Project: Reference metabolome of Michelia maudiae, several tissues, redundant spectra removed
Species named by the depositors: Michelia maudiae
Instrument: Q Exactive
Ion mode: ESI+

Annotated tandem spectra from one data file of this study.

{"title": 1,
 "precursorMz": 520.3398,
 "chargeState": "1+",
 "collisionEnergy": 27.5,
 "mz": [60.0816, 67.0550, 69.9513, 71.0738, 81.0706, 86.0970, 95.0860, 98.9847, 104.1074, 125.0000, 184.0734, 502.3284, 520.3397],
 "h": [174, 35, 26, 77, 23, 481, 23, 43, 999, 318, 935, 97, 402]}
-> Level 3: LPC 18:2 | C26H50NO7P | [M+H]+. The chain is known only by its carbons and double bonds.
Peak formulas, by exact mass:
60.0816 C3H10N+
86.0970 C5H12N+
98.9847 H4O4P+
104.1074 C5H14NO+
125.0000 C2H6O4P+
184.0734 C5H15NO4P+
502.3284 C26H49NO6P+ (H2O lost)
520.3397 C26H51NO7P+ precursor

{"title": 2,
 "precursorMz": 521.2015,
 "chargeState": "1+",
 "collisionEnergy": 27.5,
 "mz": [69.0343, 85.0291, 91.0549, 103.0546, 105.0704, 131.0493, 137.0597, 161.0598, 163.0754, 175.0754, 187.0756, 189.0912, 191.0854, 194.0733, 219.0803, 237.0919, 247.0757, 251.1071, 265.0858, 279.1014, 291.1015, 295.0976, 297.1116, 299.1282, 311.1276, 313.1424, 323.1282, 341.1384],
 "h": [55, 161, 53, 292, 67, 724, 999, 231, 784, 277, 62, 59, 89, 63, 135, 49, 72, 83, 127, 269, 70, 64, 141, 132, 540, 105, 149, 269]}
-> The ion is C26H33O11+. (p = 1.00).
Peak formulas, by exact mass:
69.0343 C4H5O+
85.0291 C4H5O2+
91.0549 C7H7+
103.0546 C8H7+
105.0704 C8H9+
131.0493 C9H7O+
137.0597 C8H9O2+
161.0598 C10H9O2+
163.0754 C10H11O2+
175.0754 C11H11O2+
187.0756 C12H11O2+
189.0912 C12H13O2+
191.0854 C15H11+
219.0803 C16H11O+
237.0919 C16H13O2+
247.0757 C17H11O2+
251.1071 C17H15O2+
265.0858 C17H13O3+
279.1014 C18H15O3+
295.0976 C18H15O4+
297.1116 C18H17O4+
299.1282 C18H19O4+
311.1276 C19H19O4+
323.1282 C20H19O4+
341.1384 C20H21O5+

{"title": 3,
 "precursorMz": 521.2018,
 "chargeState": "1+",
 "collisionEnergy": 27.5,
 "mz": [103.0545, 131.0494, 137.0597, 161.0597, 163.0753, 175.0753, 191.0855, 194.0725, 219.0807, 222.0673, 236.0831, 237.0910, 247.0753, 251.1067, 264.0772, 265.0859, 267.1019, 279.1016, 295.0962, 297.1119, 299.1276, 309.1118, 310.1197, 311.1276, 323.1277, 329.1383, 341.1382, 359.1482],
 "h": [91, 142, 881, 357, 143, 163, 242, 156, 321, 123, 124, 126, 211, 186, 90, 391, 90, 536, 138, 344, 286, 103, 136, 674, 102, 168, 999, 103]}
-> The ion is C26H33O11+. (p = 1.00).
Peak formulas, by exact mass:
103.0545 C8H7+
131.0494 C9H7O+
137.0597 C8H9O2+
161.0597 C10H9O2+
163.0753 C10H11O2+
175.0753 C11H11O2+
191.0855 C15H11+
194.0725 C14H10O+•
219.0807 C16H11O+
222.0673 C15H10O2+•
236.0831 C16H12O2+•
237.0910 C16H13O2+
247.0753 C17H11O2+
251.1067 C17H15O2+
265.0859 C17H13O3+
267.1019 C17H15O3+
279.1016 C18H15O3+
295.0962 C18H15O4+
297.1119 C18H17O4+
299.1276 C18H19O4+
309.1118 C19H17O4+
310.1197 C19H18O4+•
311.1276 C19H19O4+
323.1277 C20H19O4+
329.1383 C19H21O5+
341.1382 C20H21O5+
359.1482 C20H23O6+

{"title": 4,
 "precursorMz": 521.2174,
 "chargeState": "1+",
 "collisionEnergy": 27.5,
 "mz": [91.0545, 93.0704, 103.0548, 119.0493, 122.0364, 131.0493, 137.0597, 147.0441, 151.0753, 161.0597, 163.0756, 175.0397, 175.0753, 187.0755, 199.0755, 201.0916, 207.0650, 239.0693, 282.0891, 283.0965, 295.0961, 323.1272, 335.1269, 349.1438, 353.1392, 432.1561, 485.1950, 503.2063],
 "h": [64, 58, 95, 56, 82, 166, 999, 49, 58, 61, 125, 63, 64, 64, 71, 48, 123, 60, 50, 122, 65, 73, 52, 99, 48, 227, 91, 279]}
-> Ion formula probably C30H33O8+. (p = 0.85).
Peak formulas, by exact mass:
91.0545 C7H7+
93.0704 C7H9+
103.0548 C8H7+
119.0493 C8H7O+
131.0493 C9H7O+
137.0597 C8H9O2+
147.0441 C9H7O2+
151.0753 C9H11O2+
161.0597 C10H9O2+
163.0756 C10H11O2+
175.0397 C10H7O3+
175.0753 C11H11O2+
187.0755 C12H11O2+
199.0755 C13H11O2+
201.0916 C13H13O2+
207.0650 C11H11O4+
283.0965 C17H15O4+
295.0961 C18H15O4+
323.1272 C20H19O4+
349.1438 C22H21O4+
353.1392 C21H21O5+
432.1561 C26H24O6+•
485.1950 C30H29O6+ (2 H2O lost)
503.2063 C30H31O7+ (H2O lost)

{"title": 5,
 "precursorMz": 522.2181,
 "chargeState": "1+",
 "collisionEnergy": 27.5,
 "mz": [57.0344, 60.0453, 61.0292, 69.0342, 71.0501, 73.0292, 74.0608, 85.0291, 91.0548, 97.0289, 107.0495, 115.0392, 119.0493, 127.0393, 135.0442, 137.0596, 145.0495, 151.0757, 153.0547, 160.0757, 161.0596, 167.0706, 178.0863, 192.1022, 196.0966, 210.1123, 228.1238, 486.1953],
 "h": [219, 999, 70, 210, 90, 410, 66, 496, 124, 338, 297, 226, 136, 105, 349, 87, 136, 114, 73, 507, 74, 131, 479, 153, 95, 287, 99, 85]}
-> Ion C22H36NO13+, likely [M+H]+ of C22H35NO13; structure open. (p = 0.96).
Peak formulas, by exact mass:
57.0344 C3H5O+
60.0453 C2H6NO+
61.0292 C2H5O2+
69.0342 C4H5O+
71.0501 C4H7O+
73.0292 C3H5O2+
74.0608 C3H8NO+
85.0291 C4H5O2+
91.0548 C7H7+
97.0289 C5H5O2+
107.0495 C7H7O+
115.0392 C5H7O3+
119.0493 C8H7O+
127.0393 C6H7O3+
135.0442 C8H7O2+
137.0596 C8H9O2+
145.0495 C6H9O4+
151.0757 C9H11O2+
153.0547 C8H9O3+
160.0757 C10H10NO+
161.0596 C10H9O2+
167.0706 C9H11O3+
178.0863 C10H12NO2+
192.1022 C11H14NO2+
196.0966 C10H14NO3+
210.1123 C11H16NO3+
228.1238 C11H18NO4+

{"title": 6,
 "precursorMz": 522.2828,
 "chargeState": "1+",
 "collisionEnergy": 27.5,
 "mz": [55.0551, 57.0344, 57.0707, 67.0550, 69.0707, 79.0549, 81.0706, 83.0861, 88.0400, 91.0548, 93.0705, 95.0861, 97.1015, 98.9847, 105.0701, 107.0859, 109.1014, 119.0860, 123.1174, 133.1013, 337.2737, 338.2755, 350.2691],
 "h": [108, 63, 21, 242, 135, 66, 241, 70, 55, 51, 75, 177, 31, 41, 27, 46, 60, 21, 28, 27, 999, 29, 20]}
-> The ion is C24H45NO9P+. Class: Glycerophospholipids. (p = 0.99).
Peak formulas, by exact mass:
55.0551 C4H7+
57.0344 C3H5O+
67.0550 C5H7+
69.0707 C5H9+
79.0549 C6H7+
81.0706 C6H9+
83.0861 C6H11+
88.0400 C3H6NO2+
91.0548 C7H7+
93.0705 C7H9+
95.0861 C7H11+
98.9847 H4O4P+
107.0859 C8H11+
109.1014 C8H13+
337.2737 C21H37O3+

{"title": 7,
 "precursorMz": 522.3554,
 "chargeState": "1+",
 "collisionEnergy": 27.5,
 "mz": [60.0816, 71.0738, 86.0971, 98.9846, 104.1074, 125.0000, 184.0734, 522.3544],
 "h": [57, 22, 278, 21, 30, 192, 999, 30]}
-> Lipid: LPC 18:1 (C26H52NO7P, [M+H]+).
Peak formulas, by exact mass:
60.0816 C3H10N+
86.0971 C5H12N+
125.0000 C2H6O4P+
184.0734 C5H15NO4P+
522.3544 C26H53NO7P+ precursor

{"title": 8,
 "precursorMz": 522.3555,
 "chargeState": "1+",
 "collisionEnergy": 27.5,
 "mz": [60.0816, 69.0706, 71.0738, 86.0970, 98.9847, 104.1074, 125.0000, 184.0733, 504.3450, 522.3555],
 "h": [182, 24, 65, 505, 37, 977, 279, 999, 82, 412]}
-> lysophosphatidylcholine; LPC 18:1; C26H52NO7P; [M+H]+.
Peak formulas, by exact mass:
60.0816 C3H10N+
86.0970 C5H12N+
104.1074 C5H14NO+
125.0000 C2H6O4P+
184.0733 C5H15NO4P+
504.3450 C26H51NO6P+ (H2O lost)
522.3555 C26H53NO7P+ precursor
